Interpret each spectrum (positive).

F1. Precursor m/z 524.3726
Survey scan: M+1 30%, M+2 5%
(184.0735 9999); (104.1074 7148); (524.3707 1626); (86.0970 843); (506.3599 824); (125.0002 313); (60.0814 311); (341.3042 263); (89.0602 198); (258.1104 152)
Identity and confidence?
LPC 18:0, C26H54NO7P, [M+H]+; lysophosphatidylcholine by its class-specific fragments. Eluted at 5.2 min.
Peaks:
  524.3707 = C26H55NO7P+ (precursor)
  184.0735 = C5H15NO4P+
  104.1074 = C5H14NO+
  86.0970 = C5H12N+

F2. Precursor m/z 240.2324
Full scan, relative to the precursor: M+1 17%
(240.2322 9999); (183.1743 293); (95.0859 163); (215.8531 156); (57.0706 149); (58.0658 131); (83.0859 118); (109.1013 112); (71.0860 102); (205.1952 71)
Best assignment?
Composition C15H30NO+; not identified further. Eluted at 5.2 min.
Candidates, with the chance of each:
  Lauric isopropanolamide, CCCCCCCCCCCC(=O)NCC(C)O as [M+H-H2O]+ (0.15)
  N-cyclopropyldodecanamide, CCCCCCCCCCCC(=O)NC1CC1 as [M+H]+ (0.04)
  N-(3-hydroxypropyl)dodecanamide, CCCCCCCCCCCC(=O)NCCCO as [M+H-H2O]+ (0.04)
  other (0.77)
Peaks:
  240.2322 = C15H30NO+ (precursor)
  205.1952 = C15H25+ loss of H2O + NH3
  183.1743 = C12H23O+ loss of C3H7N
  109.1013 = C8H13+
  95.0859 = C7H11+
  83.0859 = C6H11+
  71.0860 = C5H11+
  58.0658 = C3H8N+
  57.0706 = C4H9+

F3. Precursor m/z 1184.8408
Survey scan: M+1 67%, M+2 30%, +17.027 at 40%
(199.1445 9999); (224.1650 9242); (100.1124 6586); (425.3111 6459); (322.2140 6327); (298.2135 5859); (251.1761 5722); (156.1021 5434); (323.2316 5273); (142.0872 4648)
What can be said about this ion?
Composition C62H110N11O11+; not identified further. Eluted at 5.2 min.
Peaks:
  323.2316 = C14H27N8O+
  322.2140 = C17H28N3O3+
  298.2135 = C15H28N3O3+
  251.1761 = C14H23N2O2+
  224.1650 = C13H22NO2+
  199.1445 = C10H19N2O2+
  156.1021 = C8H14NO2+
  142.0872 = C7H12NO2+
  100.1124 = C6H14N+

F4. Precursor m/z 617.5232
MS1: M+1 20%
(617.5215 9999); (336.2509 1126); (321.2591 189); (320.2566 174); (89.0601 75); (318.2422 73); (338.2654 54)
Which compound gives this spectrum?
No confident match or formula. Eluted at 5.2 min.

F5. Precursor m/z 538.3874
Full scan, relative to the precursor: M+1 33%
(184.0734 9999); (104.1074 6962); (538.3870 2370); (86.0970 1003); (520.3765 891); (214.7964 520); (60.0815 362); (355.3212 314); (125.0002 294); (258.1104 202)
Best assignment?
[M+H]+ of LPC 19:0, C27H56NO7P (rule-based lipid annotation). Eluted at 5.3 min.
Peaks:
  538.3870 = C27H57NO7P+ (precursor)
  520.3765 = C27H55NO6P+ loss of H2O
  184.0734 = C5H15NO4P+
  104.1074 = C5H14NO+
  86.0970 = C5H12N+

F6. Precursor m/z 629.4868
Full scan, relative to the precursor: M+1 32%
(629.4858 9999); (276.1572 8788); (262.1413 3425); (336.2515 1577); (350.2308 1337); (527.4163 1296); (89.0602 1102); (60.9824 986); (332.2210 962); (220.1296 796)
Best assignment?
No confident match or formula. Eluted at 5.3 min.

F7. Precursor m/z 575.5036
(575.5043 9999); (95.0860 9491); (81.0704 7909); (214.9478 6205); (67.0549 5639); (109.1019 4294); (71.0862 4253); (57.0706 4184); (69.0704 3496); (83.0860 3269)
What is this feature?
Likely formula C37H68O5 ([M+H-H2O]+, ion C37H67O4+). Eluted at 5.3 min.
Peaks:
  575.5043 = C37H67O4+ (precursor)
  109.1019 = C8H13+
  95.0860 = C7H11+
  83.0860 = C6H11+
  81.0704 = C6H9+
  71.0862 = C5H11+
  69.0704 = C5H9+
  67.0549 = C5H7+
  57.0706 = C4H9+

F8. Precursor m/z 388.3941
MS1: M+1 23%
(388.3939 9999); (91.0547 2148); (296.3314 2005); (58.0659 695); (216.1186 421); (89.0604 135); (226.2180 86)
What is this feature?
Composition C27H50N+; not identified further. Likely class: Benzene and substituted derivatives. Eluted at 5.3 min.
Peaks:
  388.3939 = C27H50N+ (precursor)
  296.3314 = C20H42N+ loss of C7H8
  91.0547 = C7H7+
  58.0659 = C3H8N+

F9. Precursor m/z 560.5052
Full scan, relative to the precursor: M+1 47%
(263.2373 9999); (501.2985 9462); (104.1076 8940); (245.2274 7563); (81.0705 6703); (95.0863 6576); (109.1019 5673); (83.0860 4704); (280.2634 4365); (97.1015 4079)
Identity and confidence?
Composition C36H66NO3+; not identified further. Eluted at 5.4 min.
Peaks:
  280.2634 = C18H34NO+
  263.2373 = C18H31O+
  245.2274 = C18H29+
  109.1019 = C8H13+
  104.1076 = C5H14NO+
  97.1015 = C7H13+
  95.0863 = C7H11+
  83.0860 = C6H11+
  81.0705 = C6H9+

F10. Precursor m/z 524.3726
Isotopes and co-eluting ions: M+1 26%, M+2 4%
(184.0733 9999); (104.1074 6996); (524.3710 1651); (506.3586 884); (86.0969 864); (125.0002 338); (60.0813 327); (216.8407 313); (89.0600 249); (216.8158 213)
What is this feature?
Level 3: LPC 18:0 | C26H54NO7P | [M+H]+. Eluted at 5.4 min.
Peaks:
  524.3710 = C26H55NO7P+ (precursor)
  184.0733 = C5H15NO4P+
  104.1074 = C5H14NO+
  86.0969 = C5H12N+

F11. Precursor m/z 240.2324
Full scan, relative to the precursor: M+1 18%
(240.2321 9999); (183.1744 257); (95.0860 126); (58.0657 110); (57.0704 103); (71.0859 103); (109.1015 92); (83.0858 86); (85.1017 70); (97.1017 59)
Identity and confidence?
Composition C15H30NO+; not identified further. Eluted at 5.4 min.
Peaks:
  240.2321 = C15H30NO+ (precursor)
  183.1744 = C12H23O+ loss of C3H7N
  109.1015 = C8H13+
  97.1017 = C7H13+
  95.0860 = C7H11+
  85.1017 = C6H13+
  83.0858 = C6H11+
  71.0859 = C5H11+
  58.0657 = C3H8N+
  57.0704 = C4H9+

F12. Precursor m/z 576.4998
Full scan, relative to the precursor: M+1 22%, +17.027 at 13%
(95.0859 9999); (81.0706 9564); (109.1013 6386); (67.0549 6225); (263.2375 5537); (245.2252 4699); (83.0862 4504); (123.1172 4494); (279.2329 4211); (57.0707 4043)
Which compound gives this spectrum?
Ion formula probably C36H66NO4+. Eluted at 5.5 min.
Peaks:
  279.2329 = C18H31O2+
  263.2375 = C18H31O+
  123.1172 = C9H15+
  109.1013 = C8H13+
  95.0859 = C7H11+
  83.0862 = C6H11+
  81.0706 = C6H9+
  67.0549 = C5H7+
  57.0707 = C4H9+

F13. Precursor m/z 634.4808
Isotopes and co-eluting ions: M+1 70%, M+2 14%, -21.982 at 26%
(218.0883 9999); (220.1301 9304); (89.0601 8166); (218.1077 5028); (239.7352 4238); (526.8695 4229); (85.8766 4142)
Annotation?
Not annotated. Eluted at 5.5 min.

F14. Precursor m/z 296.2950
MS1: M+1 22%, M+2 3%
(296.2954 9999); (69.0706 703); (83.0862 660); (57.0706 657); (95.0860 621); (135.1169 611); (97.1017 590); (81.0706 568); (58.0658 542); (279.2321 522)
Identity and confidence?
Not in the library, but it fragments like FA 22:1 amide offset by -42.0470 = -C3H6. That gives C19H37NO ([M+H]+). Likely change: C3H6 fewer (shorter chain). The link is tentative. Eluted at 5.6 min.
Peaks:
  296.2954 = C19H38NO+ (precursor)
  135.1169 = C10H15+
  97.1017 = C7H13+
  95.0860 = C7H11+
  83.0862 = C6H11+
  81.0706 = C6H9+
  69.0706 = C5H9+
  57.0706 = C4H9+

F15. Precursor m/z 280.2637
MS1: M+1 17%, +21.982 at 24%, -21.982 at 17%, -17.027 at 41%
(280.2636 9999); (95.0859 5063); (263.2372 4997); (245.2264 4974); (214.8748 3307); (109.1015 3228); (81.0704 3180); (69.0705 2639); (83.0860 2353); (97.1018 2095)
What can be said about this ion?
Composition C18H34NO+; not identified further. Eluted at 5.6 min.
Peaks:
  280.2636 = C18H34NO+ (precursor)
  263.2372 = C18H31O+ loss of NH3
  245.2264 = C18H29+ loss of H2O + NH3
  109.1015 = C8H13+
  97.1018 = C7H13+
  95.0859 = C7H11+
  83.0860 = C6H11+
  81.0704 = C6H9+
  69.0705 = C5H9+

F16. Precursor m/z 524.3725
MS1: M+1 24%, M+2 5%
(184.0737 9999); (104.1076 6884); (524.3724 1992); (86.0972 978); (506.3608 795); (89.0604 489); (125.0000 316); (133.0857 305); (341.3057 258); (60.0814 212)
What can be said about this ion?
[M+H]+ of LPC 18:0, C26H54NO7P (rule-based lipid annotation). Eluted at 5.6 min.
Peaks:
  524.3724 = C26H55NO7P+ (precursor)
  506.3608 = C26H53NO6P+ loss of H2O
  184.0737 = C5H15NO4P+
  104.1076 = C5H14NO+
  86.0972 = C5H12N+

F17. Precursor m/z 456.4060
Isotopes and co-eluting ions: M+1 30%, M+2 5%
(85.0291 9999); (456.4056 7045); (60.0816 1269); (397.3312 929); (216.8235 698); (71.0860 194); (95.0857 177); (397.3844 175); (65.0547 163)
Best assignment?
[M+H]+ of CAR 20:0, C27H53NO4 (rule-based lipid annotation). Eluted at 5.6 min.
Peaks:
  456.4056 = C27H54NO4+ (precursor)
  397.3312 = C24H45O4+ loss of C3H9N
  85.0291 = C4H5O2+
  60.0816 = C3H10N+

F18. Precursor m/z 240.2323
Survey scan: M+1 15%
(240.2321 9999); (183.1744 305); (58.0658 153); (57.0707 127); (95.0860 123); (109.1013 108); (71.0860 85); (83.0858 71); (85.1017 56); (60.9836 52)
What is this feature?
Composition C15H30NO+; not identified further. Eluted at 5.6 min.
Peaks:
  240.2321 = C15H30NO+ (precursor)
  183.1744 = C12H23O+ loss of C3H7N
  109.1013 = C8H13+
  95.0860 = C7H11+
  85.1017 = C6H13+
  83.0858 = C6H11+
  71.0860 = C5H11+
  58.0658 = C3H8N+
  57.0707 = C4H9+

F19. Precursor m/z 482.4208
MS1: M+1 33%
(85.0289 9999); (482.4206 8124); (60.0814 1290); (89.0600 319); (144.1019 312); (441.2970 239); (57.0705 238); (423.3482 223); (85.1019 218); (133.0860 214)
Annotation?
Lipid: CAR 22:1 (C29H55NO4, [M+H]+). Eluted at 5.6 min.
Peaks:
  482.4206 = C29H56NO4+ (precursor)
  85.0289 = C4H5O2+
  60.0814 = C3H10N+

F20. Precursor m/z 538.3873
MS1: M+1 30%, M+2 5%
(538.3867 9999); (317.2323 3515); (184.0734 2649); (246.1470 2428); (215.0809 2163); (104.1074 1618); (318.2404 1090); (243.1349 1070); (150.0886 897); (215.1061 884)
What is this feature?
Level 3: LPC 19:0 | C27H56NO7P | [M+H]+. Branching and the place of the chain on the backbone are not determined. Eluted at 5.7 min.
Peaks:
  538.3867 = C27H57NO7P+ (precursor)
  184.0734 = C5H15NO4P+
  104.1074 = C5H14NO+

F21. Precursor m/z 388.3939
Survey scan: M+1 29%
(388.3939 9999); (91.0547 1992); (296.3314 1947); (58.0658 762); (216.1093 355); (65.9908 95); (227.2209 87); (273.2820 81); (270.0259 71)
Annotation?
Composition C27H50N+; not identified further. Likely class: Benzene and substituted derivatives. Eluted at 5.7 min.
Peaks:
  388.3939 = C27H50N+ (precursor)
  296.3314 = C20H42N+ loss of C7H8
  91.0547 = C7H7+
  58.0658 = C3H8N+

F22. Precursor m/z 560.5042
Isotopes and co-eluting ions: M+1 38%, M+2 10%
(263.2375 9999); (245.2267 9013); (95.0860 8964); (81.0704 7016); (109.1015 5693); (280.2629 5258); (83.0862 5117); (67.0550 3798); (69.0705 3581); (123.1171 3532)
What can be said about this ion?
Composition C36H66NO3+; not identified further. Eluted at 5.7 min.
Peaks:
  263.2375 = C18H31O+
  245.2267 = C18H29+
  123.1171 = C9H15+
  109.1015 = C8H13+
  95.0860 = C7H11+
  83.0862 = C6H11+
  81.0704 = C6H9+
  69.0705 = C5H9+
  67.0550 = C5H7+

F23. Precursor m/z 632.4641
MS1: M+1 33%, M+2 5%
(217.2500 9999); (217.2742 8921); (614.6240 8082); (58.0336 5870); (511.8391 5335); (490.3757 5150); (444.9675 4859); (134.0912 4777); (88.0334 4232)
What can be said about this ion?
Not annotated. Eluted at 5.8 min.

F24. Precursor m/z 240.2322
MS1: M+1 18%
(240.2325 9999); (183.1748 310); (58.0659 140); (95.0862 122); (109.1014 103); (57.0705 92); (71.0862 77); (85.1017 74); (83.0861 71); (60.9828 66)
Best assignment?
Composition C15H30NO+; not identified further. Eluted at 5.8 min.
Peaks:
  240.2325 = C15H30NO+ (precursor)
  183.1748 = C12H23O+ loss of C3H7N
  109.1014 = C8H13+
  95.0862 = C7H11+
  85.1017 = C6H13+
  83.0861 = C6H11+
  71.0862 = C5H11+
  58.0659 = C3H8N+
  57.0705 = C4H9+

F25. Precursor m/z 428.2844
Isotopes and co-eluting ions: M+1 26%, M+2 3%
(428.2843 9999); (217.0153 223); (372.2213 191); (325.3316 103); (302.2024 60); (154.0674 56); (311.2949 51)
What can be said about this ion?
Unknown. Eluted at 5.8 min.

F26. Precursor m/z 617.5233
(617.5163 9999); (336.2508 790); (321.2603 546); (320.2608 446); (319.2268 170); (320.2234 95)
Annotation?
No confident match or formula. Eluted at 5.8 min.

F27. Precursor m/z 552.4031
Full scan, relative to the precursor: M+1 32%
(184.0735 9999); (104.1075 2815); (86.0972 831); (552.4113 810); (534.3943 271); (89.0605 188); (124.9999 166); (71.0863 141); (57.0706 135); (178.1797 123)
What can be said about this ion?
Lipid: LPC 20:0 (C28H58NO7P, [M+H]+). Eluted at 5.8 min.
Peaks:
  184.0735 = C5H15NO4P+
  104.1075 = C5H14NO+
  86.0972 = C5H12N+

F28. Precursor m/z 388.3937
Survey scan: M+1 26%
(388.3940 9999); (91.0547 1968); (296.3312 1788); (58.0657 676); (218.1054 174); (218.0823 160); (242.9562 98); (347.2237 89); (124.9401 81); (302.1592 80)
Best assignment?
[M]+ of C27H50N: N-Benzyldimethylstearyl ammonium, CCCCCCCCCCCCCCCCCC[N+](C)(C)Cc1ccccc1, or an isomer much like it. Likely class: Benzene and substituted derivatives. Eluted at 5.9 min.
Candidates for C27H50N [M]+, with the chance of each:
  N-Benzyldimethylstearyl ammonium, CCCCCCCCCCCCCCCCCC[N+](C)(C)Cc1ccccc1 (0.96)
  other (0.04)
Peaks:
  388.3940 = C27H50N+ (precursor)
  296.3312 = C20H42N+ loss of C7H8
  91.0547 = C7H7+
  58.0657 = C3H8N+

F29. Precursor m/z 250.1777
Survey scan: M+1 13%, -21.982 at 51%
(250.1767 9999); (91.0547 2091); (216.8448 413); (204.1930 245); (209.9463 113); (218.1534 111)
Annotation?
Unknown. Eluted at 5.9 min.

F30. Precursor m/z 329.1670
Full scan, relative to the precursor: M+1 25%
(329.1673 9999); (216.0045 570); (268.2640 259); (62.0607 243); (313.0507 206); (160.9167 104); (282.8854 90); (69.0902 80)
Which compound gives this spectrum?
Unassigned. Eluted at 5.9 min.

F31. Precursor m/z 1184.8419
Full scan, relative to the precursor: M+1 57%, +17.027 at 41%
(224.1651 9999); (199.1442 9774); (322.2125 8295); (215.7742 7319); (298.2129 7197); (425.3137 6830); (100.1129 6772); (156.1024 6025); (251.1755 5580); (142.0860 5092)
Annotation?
Composition C62H110N11O11+; not identified further. Eluted at 6.0 min.
Peaks:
  298.2129 = C15H28N3O3+
  251.1755 = C14H23N2O2+
  224.1651 = C13H22NO2+
  199.1442 = C10H19N2O2+
  156.1024 = C8H14NO2+
  142.0860 = C7H12NO2+
  100.1129 = C6H14N+

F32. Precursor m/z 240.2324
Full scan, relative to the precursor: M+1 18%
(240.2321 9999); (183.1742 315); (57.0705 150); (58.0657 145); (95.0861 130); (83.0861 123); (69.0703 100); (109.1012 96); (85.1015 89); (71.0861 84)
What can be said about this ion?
Composition C15H30NO+; not identified further. Eluted at 6.0 min.
Candidates, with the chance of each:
  Lauric isopropanolamide, CCCCCCCCCCCC(=O)NCC(C)O as [M+H-H2O]+ (0.15)
  N-cyclopropyldodecanamide, CCCCCCCCCCCC(=O)NC1CC1 as [M+H]+ (0.04)
  N-(3-hydroxypropyl)dodecanamide, CCCCCCCCCCCC(=O)NCCCO as [M+H-H2O]+ (0.04)
  other (0.77)
Peaks:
  240.2321 = C15H30NO+ (precursor)
  183.1742 = C12H23O+ loss of C3H7N
  109.1012 = C8H13+
  95.0861 = C7H11+
  85.1015 = C6H13+
  83.0861 = C6H11+
  71.0861 = C5H11+
  69.0703 = C5H9+
  58.0657 = C3H8N+
  57.0705 = C4H9+

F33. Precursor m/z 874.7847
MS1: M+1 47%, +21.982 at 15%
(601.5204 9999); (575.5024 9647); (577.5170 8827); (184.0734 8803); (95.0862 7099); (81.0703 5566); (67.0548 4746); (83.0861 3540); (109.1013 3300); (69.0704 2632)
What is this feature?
triacylglycerol; TG 52:3; C55H100O6; [M+NH4]+. Eluted at 6.0 min.
Peaks:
  601.5204 = C39H69O4+
  109.1013 = C8H13+
  95.0862 = C7H11+
  83.0861 = C6H11+
  81.0703 = C6H9+
  69.0704 = C5H9+
  67.0548 = C5H7+

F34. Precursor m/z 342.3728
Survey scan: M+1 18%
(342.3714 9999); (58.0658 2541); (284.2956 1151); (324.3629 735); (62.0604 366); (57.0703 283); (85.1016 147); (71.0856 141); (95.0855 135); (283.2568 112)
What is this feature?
No annotation. Eluted at 6.0 min.

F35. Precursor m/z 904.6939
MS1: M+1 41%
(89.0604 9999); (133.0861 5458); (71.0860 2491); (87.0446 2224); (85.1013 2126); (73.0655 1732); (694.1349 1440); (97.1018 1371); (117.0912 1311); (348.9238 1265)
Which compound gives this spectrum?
Likely formula C46H94O15 ([M+NH4]+, ion C46H98NO15+). Eluted at 6.1 min.
Candidates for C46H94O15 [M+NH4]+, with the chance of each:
  CCCCCCCCCCCCCCCCCCOCCOCCOCCOCCOCCOCCOCCOCCOCCOCCOCCOCCOCCOCCO (0.49)
  other (0.51)
Peaks:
  133.0861 = C6H13O3+
  117.0912 = C6H13O2+
  97.1018 = C7H13+
  89.0604 = C4H9O2+
  87.0446 = C4H7O2+
  85.1013 = C6H13+
  73.0655 = C4H9O+
  71.0860 = C5H11+

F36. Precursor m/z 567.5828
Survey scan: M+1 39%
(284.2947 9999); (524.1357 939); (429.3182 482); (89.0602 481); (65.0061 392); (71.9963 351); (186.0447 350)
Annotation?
Composition C36H75N2O2+; not identified further. Eluted at 6.1 min.
Peaks:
  284.2947 = C18H38NO+

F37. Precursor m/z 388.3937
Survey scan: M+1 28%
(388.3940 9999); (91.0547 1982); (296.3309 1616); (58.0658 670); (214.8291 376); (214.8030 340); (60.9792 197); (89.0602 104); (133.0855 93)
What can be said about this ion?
[M]+ of C27H50N: N-Benzyldimethylstearyl ammonium, CCCCCCCCCCCCCCCCCC[N+](C)(C)Cc1ccccc1, or an isomer much like it. Eluted at 6.1 min.
Candidates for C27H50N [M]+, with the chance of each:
  N-Benzyldimethylstearyl ammonium, CCCCCCCCCCCCCCCCCC[N+](C)(C)Cc1ccccc1 (0.95)
  other (0.05)
Peaks:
  388.3940 = C27H50N+ (precursor)
  91.0547 = C7H7+
  58.0658 = C3H8N+

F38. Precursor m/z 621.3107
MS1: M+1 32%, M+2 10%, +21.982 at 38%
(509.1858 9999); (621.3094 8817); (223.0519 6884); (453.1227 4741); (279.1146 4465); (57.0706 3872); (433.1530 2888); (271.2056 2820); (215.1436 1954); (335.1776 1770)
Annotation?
Likely formula C33H50O7P2 ([M+H]+, ion C33H51O7P2+). Likely class: Benzene and substituted derivatives. Eluted at 6.1 min.
Candidates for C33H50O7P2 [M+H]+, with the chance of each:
  CC(C)(C)c1ccc(OP2OCC3(CO2)COP(=O)(Oc2ccc(C(C)(C)C)cc2C(C)(C)C)OC3)c(C(C)(C)C)c1 (0.30)
  CC(C)(C)c1ccc(OP2(=O)OCC3(CO2)COP(=O)(c2ccc(C(C)(C)C)cc2C(C)(C)C)OC3)c(C(C)(C)C)c1 (in silico) (0.04)
  other (0.66)
Peaks:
  621.3094 = C33H51O7P2+ (precursor)
  509.1858 = C25H35O7P2+
  453.1227 = C21H27O7P2+
  335.1776 = C19H28O3P+
  279.1146 = C15H20O3P+
  271.2056 = C19H27O+
  223.0519 = C11H12O3P+
  215.1436 = C15H19O+
  57.0706 = C4H9+

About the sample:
Organism or sample type: Mus musculus
Acquired on: Thermo Q Exactive HF-X Orbitrap
Study design: Mice carrying the p53 K316P mutation, which shifts p53 toward the cytoplasm, show higher liver lipid levels. Liver lipidomics compared four wild type and four K316P mutant mice to probe the mechanism.
Preparation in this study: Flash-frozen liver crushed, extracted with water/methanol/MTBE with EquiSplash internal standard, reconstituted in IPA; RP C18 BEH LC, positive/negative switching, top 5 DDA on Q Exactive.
Strain: C57BL/6J
Method: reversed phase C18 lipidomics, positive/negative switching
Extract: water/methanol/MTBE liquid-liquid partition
Genotype: p53 K316P mutant
Material: liver
Dataset: p53 K316P mutation results in increased liver triglyceride levels and increased rates of de novo lipogenesis.
Accession: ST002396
